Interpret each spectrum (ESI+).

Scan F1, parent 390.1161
(89.0589) 0.03
(133.0845) 0.02
(173.0416) 0.03
(177.1122) 0.02
(182.0571) 0.11 <C10H9NNaO+>
(185.0409) 0.08
(188.0697) 0.02
(203.0502) 0.03
(210.0512) 0.03
(228.0633) 1.00 <C11H11NNaO3+>
(229.0651) 0.08
(298.1043) 0.02
(390.1163) 0.80 <C17H21NNaO8+ (precursor)>
-> C17H21NNaO8+; most likely C17H21NO8 as [M+Na]+. No structure assigned. Class: Indoles and derivatives. Confidence 0.98. Observed at 3.5 min.
Candidates for C17H21NO8 [M+Na]+, with the chance of each: O=C(O)C(Cc1c[nH]c2ccccc12)OC1OC(CO)C(O)C(O)C1O (in silico): 0.17; none of these: 0.83

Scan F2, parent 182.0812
(77.0382) 0.05 <C6H5+ phenyl>
(91.0541) 1.00 <C7H7+ benzyl/tropylium>
(92.0576) 0.03
(95.0496) 0.35 <C6H7O+ from *c1ccc(O)cc1>
(96.0518) 0.02
(103.0543) 0.03 <C8H7+ (loss of CH5NO3)>
(105.0455) 0.03
(107.0489) 0.21 <C7H7O+ hydroxybenzyl>
(109.0667) 0.03
(117.0576) 0.02
(118.0641) 0.07
(119.0490) 0.60 <C8H7O+ (loss of CH5NO2)>
(120.0530) 0.05
(123.0441) 0.42 <C7H7O2+ (loss of C2H5NO)>
(124.0477) 0.04
(136.0757) 0.54 <C8H10NO+ tyrosine immonium>
(137.0776) 0.05
(147.0451) 0.05
(165.0526) 0.03
-> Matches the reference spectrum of Tyrosine. Formula C9H11NO3, ion [M+H]+, structure NC(Cc1ccc(O)cc1)C(=O)O. Observed at 0.4 min.

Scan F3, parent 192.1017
(106.0641) 0.09 <C7H8N+ (loss of C4H6O2)>
(107.0488) 0.11 <C7H7O+ (loss of C4H7NO)>
(107.0736) 0.20 <C7H9N+•>
(108.0511) 0.05
(108.0798) 0.16 <C7H10N+ (loss of C4H4O2)>
(122.0598) 0.13 <C7H8NO+ (loss of C4H6O)>
(134.0593) 0.48 <C8H8NO+ (loss of C3H6O)>
(135.0453) 0.19
(149.0829) 0.09 <C9H11NO+•>
(150.0910) 0.47 <C9H12NO+ (loss of C2H2O)>
(164.0728) 0.08
(174.0929) 0.07
(181.0749) 0.18
(192.1026) 1.00 <C11H14NO2+ (precursor)>
-> Composition C11H14NO2+; not identified further. Class: Pyridines and derivatives. Confidence 1.00. Observed at 3.3 min.

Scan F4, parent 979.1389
(199.0217) 0.05 <C6H8NaO6+>
(303.0500) 0.11 <C15H11O7+>
(304.0539) 0.02
(325.0323) 0.75 <C15H10NaO7+>
(326.0361) 0.11
(327.0392) 0.02
(343.0438) 0.03
(501.0647) 1.00
(502.0681) 0.26
(503.0666) 0.05
(629.0507) 0.04
(661.0475) 0.04
(805.0888) 0.03
-> Composition C42H36NaO26+; not identified further. Class: Flavonoids. Confidence 0.98. Observed at 3.9 min.

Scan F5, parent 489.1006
(287.0552) 0.06 <C15H11O6+>
(309.0378) 0.54 <C15H10NaO6+>
(310.0401) 0.14
(317.0664) 0.03
(327.0492) 1.00 <C17H11O7+>
(328.0534) 0.18
(329.0633) 0.02
(331.0834) 0.05
(441.1101) 0.04
(471.0899) 0.20 <C21H20NaO11+ (loss of H2O)>
(472.0902) 0.05
(489.0998) 0.31 <C21H22NaO12+ (precursor)>
-> C21H22NaO12+; most likely C21H22O12 as [M+Na]+. No structure assigned. Confidence 0.95. Observed at 3.3 min.

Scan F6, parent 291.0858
(95.0527) 0.05
(119.0497) 0.15 <C8H7O+>
(123.0442) 0.67 <C7H7O2+>
(137.0222) 0.04
(139.0391) 1.00 <C7H7O3+>
(140.0446) 0.06
(147.0435) 0.25 <C9H7O2+>
(161.0596) 0.19 <C10H9O2+>
(162.0643) 0.06
(165.0563) 0.07
(179.0696) 0.05 <C10H11O3+>
(207.0667) 0.11
(219.9921) 0.04
-> epicatechin, C15H14O6, [M+H]+, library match (level 2). SMILES Oc1cc(O)c2c(c1)OC(c1ccc(O)c(O)c1)C(O)C2 The isomer 3`,4,4`,5,7-Pentahydroxyflavan (Oc1cc(O)c2c(c1)OC(c1ccc(O)c(O)c1)CC2O) fits about as well. Belongs to Flavonoids. Observed at 2.8 min.

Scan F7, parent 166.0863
(77.0386) 0.06
(79.0541) 0.04 <C6H7+ from *c1ccccc1>
(84.9604) 0.03
(91.0540) 0.06 <C7H7+ benzyl/tropylium>
(93.0699) 0.06 <C7H9+ from *Cc1ccccc1>
(95.0486) 0.02 <C6H7O+ (loss of C3H5NO)>
(103.0542) 0.72 <C8H7+ (loss of CH5NO2)>
(104.0574) 0.07
(105.0458) 0.03
(107.0489) 0.02 <C7H7O+ (loss of C2H5NO)>
(119.0735) 0.03
(120.0806) 1.00 <C8H10N+ phenylalanine immonium>
(121.0834) 0.10
-> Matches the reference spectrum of Phenylalanine. Formula C9H11NO2, ion [M+H]+, structure O=C(O)C(N)Cc1ccccc1. Observed at 0.6 min.

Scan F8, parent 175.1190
(70.0652) 1.00 <C4H8N+>
(71.0492) 0.04
(71.0680) 0.03
(72.0812) 0.03
(97.0758) 0.02
(98.0592) 0.03
(112.0865) 0.03
(116.0699) 0.10 <C5H10NO2+ (loss of CH5N3)>
(130.0973) 0.26 <C5H12N3O+ (loss of CH3NO)>
(131.1004) 0.02
(158.0919) 0.04 <C6H12N3O2+ (loss of NH3)>
(175.1186) 0.06 <C6H15N4O2+ (precursor)>
-> Composition C6H15N4O2+; not identified further. Class: Carboxylic acids and derivatives. Confidence 1.00. Observed at 0.2 min.

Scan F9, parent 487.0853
(85.0291) 0.02
(97.0278) 0.02 <C5H5O2+>
(185.0424) 0.20 <C6H10NaO5+>
(186.0463) 0.02
(303.0511) 0.18
(304.0537) 0.05
(324.0243) 0.35 <C15H9NaO7+•>
(325.0320) 0.47 <C15H10NaO7+>
(326.0349) 0.09
(340.9973) 0.13
(341.9982) 0.02
(343.0395) 0.02
(344.0477) 0.01
(359.0062) 0.13
(360.0081) 0.01
(377.0194) 0.18
(378.0200) 0.04
(395.0310) 0.18
(396.0337) 0.03
(397.0264) 0.01
(413.0484) 0.02 <C18H14NaO10+ (loss of C3H6O2)>
(487.0846) 1.00 <C21H20NaO12+ (precursor)>
-> [M+Na]+ of C21H20O12: Hyperoside, O=c1c(OC2OC(CO)C(O)C(O)C2O)c(-c2ccc(O)c(O)c2)oc2cc(O)cc(O)c12, or an isomer much like it. Class: Flavonoids. Confidence 0.94. Observed at 4.0 min.
Candidates for C21H20O12 [M+Na]+, with the chance of each: Hyperoside, O=c1c(OC2OC(CO)C(O)C(O)C2O)c(-c2ccc(O)c(O)c2)oc2cc(O)cc(O)c12: 0.40; Spiraeoside, O=c1c(O)c(-c2ccc(OC3OC(CO)C(O)C(O)C3O)c(O)c2)oc2cc(O)cc(O)c12: 0.04; none of these: 0.56

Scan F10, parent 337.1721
(70.0648) 0.29 <C4H8N+>
(98.9829) 0.34
(112.0860) 0.15 <C5H10N3+>
(114.1014) 0.46
(116.0713) 0.17 <C5H10NO2+>
(128.0695) 0.13
(130.0979) 0.30 <C5H12N3O+>
(154.0848) 0.19 <C6H10N4O+•>
(158.0921) 0.40 <C6H12N3O2+>
(173.1409) 0.16
(175.1190) 0.60 <C6H15N4O2+>
(182.0963) 0.12
(192.1126) 0.13 <C10H14N3O+>
(198.1125) 0.45 <C10H16NO3+>
(214.1082) 0.13 <C10H16NO4+>
(216.1220) 0.17 <C10H18NO4+>
(232.1180) 0.17 <C10H18NO5+>
(242.1017) 0.25 <C11H16NO5+ (loss of CH9N3O2)>
(257.1587) 0.14
(260.1141) 0.16
(319.1593) 0.20
(337.1714) 1.00 <C12H25N4O7+ (precursor)>
-> C12H25N4O7+; most likely C12H24N4O7 as [M+H]+. No structure assigned. Confidence 0.93. Observed at 0.2 min.
Candidates for C12H24N4O7 [M+H]+, with the chance of each: N2-Fructopyranosylarginine, N=C(N)NCCCC(NCC1(O)OCC(O)C(O)C1O)C(=O)O: 0.17; NC(N)=NCCCC(NC(C=O)C(O)C(O)C(O)CO)C(=O)O (in silico): 0.08; NC(N)=NCCCC(NC1C(O)OC(CO)C(O)C1O)C(=O)O: 0.07; NC(N)=NCCCC(NCC(=O)C(O)C(O)C(O)CO)C(=O)O: 0.06; none of these: 0.62

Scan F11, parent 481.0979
(153.0172) 0.03
(165.0208) 0.03
(273.0371) 0.03
(291.0516) 0.02
(303.0507) 0.11
(304.0523) 0.03
(317.0606) 0.03
(319.0453) 1.00 <C15H11O8+>
(320.0479) 0.16
(479.2854) 0.04
-> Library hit: Myricetin-3-O-galactoside; C21H20O13; [M+H]+; O=c1c(OC2OC(CO)C(O)C(O)C2O)c(-c2cc(O)c(O)c(O)c2)oc2cc(O)cc(O)c12. Ambiguous: Gossypin (O=c1c(O)c(-c2ccc(O)c(O)c2)oc2c(OC3OC(CO)C(O)C(O)C3O)c(O)cc(O)c12) fits too. Observed at 4.3 min.

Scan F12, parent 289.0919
(81.0332) 0.15 <C5H5O+>
(85.0283) 0.12 <C4H5O2+>
(97.0285) 0.22 <C5H5O2+>
(98.9756) 0.12
(99.0437) 0.19 <C5H7O2+>
(109.0281) 0.56 <C6H5O2+>
(110.9745) 0.08
(119.0176) 0.10
(127.0388) 1.00 <C6H7O3+>
(128.0241) 0.06
(128.0399) 0.07
(128.9859) 0.06
(130.0486) 0.09
(135.0438) 0.06 <C8H7O2+>
(155.0281) 0.22
(158.9963) 0.09
(170.9965) 0.10
(182.9968) 0.07
(189.0075) 0.09
(191.0379) 0.11
(200.0440) 0.19
(201.0078) 0.08
-> Composition C12H17O8+; not identified further. Confidence 0.99. Observed at 0.3 min.

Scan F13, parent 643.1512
(303.0514) 0.03
(319.0449) 1.00 <C15H11O8+>
(320.0483) 0.20
(321.0433) 0.03
(481.0966) 0.12 <C21H21O13+>
(602.0192) 0.07
-> [M+H]+ of C27H30O18: Myricetin 3,3'-digalactoside, O=c1c(OC2OC(CO)C(O)C(O)C2O)c(-c2cc(O)c(O)c(OC3OC(CO)C(O)C(O)C3O)c2)oc2cc(O)cc(O)c12, or an isomer much like it. Class: Flavonoids. Confidence 0.94. Observed at 3.7 min.

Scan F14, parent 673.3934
(185.0411) 0.08 <C6H10NaO5+>
(190.1659) 0.01
(467.3505) 0.03
(468.3556) 0.01
(511.3401) 0.05 <C30H48NaO5+>
(512.3395) 0.01
(513.3486) 0.01
(622.0193) 0.01
(671.3781) 0.02
(673.3929) 1.00 <C36H58NaO10+ (precursor)>
-> C36H58NaO10+; most likely C36H58O10 as [M+Na]+. No structure assigned. Class: Prenol lipids. Confidence 0.93. Observed at 4.8 min.
Candidates for C36H58O10 [M+Na]+, with the chance of each: Pedunculoside, CC1CCC2(C(=O)OC3OC(CO)C(O)C(O)C3O)CCC3(C)C(=CCC4C5(C)CCC(O)C(C)(CO)C5CCC43C)C2C1(C)O: 0.07; CC1C(CO)CCC2(C(=O)OC3OC(CO)C(O)C(O)C3O)CCC3(C)C(=CCC4C5(C)CC(O)C(O)C(C)(C)C5CCC43C)C12: 0.04; Rosamultin, CC1CCC2(C(=O)OC3OC(CO)C(O)C(O)C3O)CCC3(C)C(=CCC4C5(C)CC(O)C(O)C(C)(C)C5CCC43C)C2C1(C)O: 0.03; none of these: 0.86

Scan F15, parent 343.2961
(85.1013) 0.04
(95.0865) 0.03
(109.1002) 0.04
(123.1152) 0.03
(158.9294) 0.03
(183.1735) 0.11 <C12H23O+>
(240.2324) 1.00 <C15H30NO+>
(241.2363) 0.18
-> Composition C19H39N2O3+; not identified further. Class: Carboxylic acids and derivatives. Confidence 1.00. Observed at 5.8 min.

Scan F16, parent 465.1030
(303.0502) 1.00 <C15H11O7+>
(304.0542) 0.20
(305.0555) 0.03
-> Composition C21H21O12+; not identified further. Class: Flavonoids. Confidence 1.00. Observed at 3.0 min.

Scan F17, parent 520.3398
(86.0964) 0.05 <C5H12N+>
(104.1070) 0.24 <C5H14NO+>
(124.9996) 0.08 <C2H6O4P+>
(184.0734) 1.00 <C5H15NO4P+>
(185.0762) 0.06
(337.2744) 0.03
(502.3271) 0.04
(520.3383) 0.13 <C26H51NO7P+ (precursor)>
-> Fragments are those of a lysophosphatidylcholine. Mass fits LPC 18:2, C26H50NO7P, as [M+H]+. Observed at 6.9 min.

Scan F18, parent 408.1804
(83.0856) 0.09 <C6H11+>
(84.0444) 0.04
(86.9908) 0.04
(116.0167) 0.24 <C4H6NOS+>
(129.0647) 0.04
(130.0492) 0.02
(141.0750) 0.02
(142.0301) 0.02
(144.0122) 0.26 <C5H6NO2S+>
(159.0833) 0.34 <C8H15OS+>
(160.0839) 0.02
(161.0837) 0.02
(162.0220) 1.00 <C5H8NO3S+>
(163.0247) 0.06
(164.0199) 0.04
(170.0251) 0.02
(259.1061) 0.02
(262.1125) 0.12 <C14H18N2OS+•>
(279.1375) 0.02
(333.1488) 0.07 <C14H25N2O5S+ (loss of C2H5NO2)>
-> C16H30N3O7S+; most likely C16H29N3O7S as [M+H]+. No structure assigned. Class: Carboxylic acids and derivatives. Confidence 0.98. Observed at 3.3 min.
Candidates for C16H29N3O7S [M+H]+, with the chance of each: CCCC(CCO)SCC(NC(=O)CCC(N)C(=O)O)C(=O)NCC(=O)O: 0.30; none of these: 0.70

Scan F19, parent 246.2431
(70.0642) 0.03
(88.0755) 0.12
(102.0909) 0.05
(106.0868) 0.09
(107.0887) 0.01
(117.0686) 0.01
(124.0874) 0.01
(184.2068) 0.02 <C12H26N+ (loss of C2H6O2)>
(202.2163) 0.05 <C12H28NO+ (loss of C2H4O)>
(228.2322) 0.18 <C14H30NO+ (loss of H2O)>
(229.2359) 0.05
(244.2080) 0.03
(246.2430) 1.00 <C14H32NO2+ (precursor)>
-> Composition C14H32NO2+; not identified further. Confidence 1.00. Observed at 5.2 min.

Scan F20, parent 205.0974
(91.0548) 0.08 <C7H7+>
(103.0538) 0.02
(115.0551) 0.19 <C9H7+ (loss of C2H6N2O2)>
(116.0598) 0.04
(117.0593) 0.13
(118.0650) 1.00 <C8H8N+ from *c1c[nH]c2ccccc12>
(119.0687) 0.05
(127.0531) 0.03
(130.0652) 0.15 <C9H8N+ indolylmethyl (quinolinium)>
(132.0812) 0.27 <C9H10N+ from *Cc1c[nH]c2ccccc12>
(133.0841) 0.03
(142.0652) 0.19 <C10H8N+ (loss of CH5NO2)>
(143.0726) 0.44 <C10H9N+•>
(144.0806) 0.37 <C10H10N+ (loss of CH3NO2)>
(145.0825) 0.03
(146.0596) 0.99 <C9H8NO+ (loss of C2H5NO)>
(147.0627) 0.05
(155.0594) 0.03
(159.0922) 0.14 <C10H11N2+ tryptophan immonium>
(160.0930) 0.02
(170.0604) 0.21 <C11H8NO+ (loss of H2O + NH3)>
(188.0707) 0.13 <C11H10NO2+ (loss of NH3)>
-> Level 2: Tryptophan | C11H12N2O2 | [M+H]+ | c1cccc2c(CC(N)C(=O)O)c[nH]c12. (Organoheterocyclic compounds > Indoles and derivatives). Observed at 1.3 min.

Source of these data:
Source given for the study: food metagenome
MS platform: maXis
Preparation in this study: Ethanol extraction; C18 reversed-phase UPLC with Bruker maXis Impact QTOF mass spectrometry.
Material: food
Extract: ethanol
Method: C18 RP-UPLC, Bruker maXis Impact QTOF
Data set: ONR - Human Diet - QTOF
